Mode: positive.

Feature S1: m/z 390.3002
81.0700(12%) "C6H9+" | 95.0855(11%) "C7H11+" | 107.0855(14%) "C8H11+" | 109.1012(11%) "C8H13+" | 121.1012(12%) "C9H13+" | 125.0961(20%) "C8H13O+" | 145.1012(23%) "C11H13+" | 147.1168(17%) "C11H15+" | 149.1325(17%) "C11H17+" | 161.1324(11%) "C12H17+" | 199.1483(14%) "C15H19+" | 215.1797(19%) "C16H23+" | 227.1431(29%) | 245.1535(33%) "C16H21O2+" | 309.2569(93%) "C23H33+ (CH7NO3 lost)" | 310.2604(11%) | 319.2419(13%) "C24H31+ (H9NO3 lost)" | 337.2524(62%) "C24H33O+ (2 H2O + NH3 lost)" | 355.2633(100%) "C24H35O2+ (H2O + NH3 lost)" | 356.2668(14%) | 372.2901(48%) "C24H38NO2+ (H2O lost)" | 390.3004(79%) "precursor"
Annotation?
The ion is C24H40NO3+. Class: Steroids and steroid derivatives. Confidence 0.98. tR 176 s.

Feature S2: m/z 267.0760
73.0286(8%) "C3H5O2+" | 89.0598(7%) | 95.0604(4%) | 112.0869(3%) | 133.0860(3%) | 197.0709(14%) "C12H9N2O+ (C3H2O2 lost)" | 222.0552(8%) "C14H8NO2+ (CH3NO lost)" | 225.0659(53%) "C13H9N2O2+ (C2H2O lost)" | 226.0692(3%) | 239.0813(6%) "C14H11N2O2+ (CO lost)" | 267.0761(100%) "precursor"
Annotation?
The ion is C15H11N2O3+. Confidence 1.00. tR 178 s.

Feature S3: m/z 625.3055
94.0651(12%) "C6H8N+" | 134.0965(8%) "C9H12N+" | 136.0756(4%) | 148.0756(93%) "C9H10NO+" | 149.0794(7%) | 154.0860(7%) "C8H12NO2+" | 200.0916(100%) "C9H14NO4+" | 201.0946(6%) | 245.1642(5%) "C15H21N2O+" | 353.1682(5%) "C21H25N2OS+" | 392.2338(4%)
Annotation?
Likely formula C33H44N4O6S ([M+H]+, ion C33H45N4O6S+). Confidence 0.93. tR 179 s.

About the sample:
Source given for the study: environmental samples
MS platform: Q Exactive
Preparation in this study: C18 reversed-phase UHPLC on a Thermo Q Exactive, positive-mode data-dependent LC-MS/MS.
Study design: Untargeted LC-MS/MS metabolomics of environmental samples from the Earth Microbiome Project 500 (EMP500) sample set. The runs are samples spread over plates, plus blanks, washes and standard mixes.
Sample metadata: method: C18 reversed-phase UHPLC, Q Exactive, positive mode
Project: EMP 500 Metabolomics
Tags: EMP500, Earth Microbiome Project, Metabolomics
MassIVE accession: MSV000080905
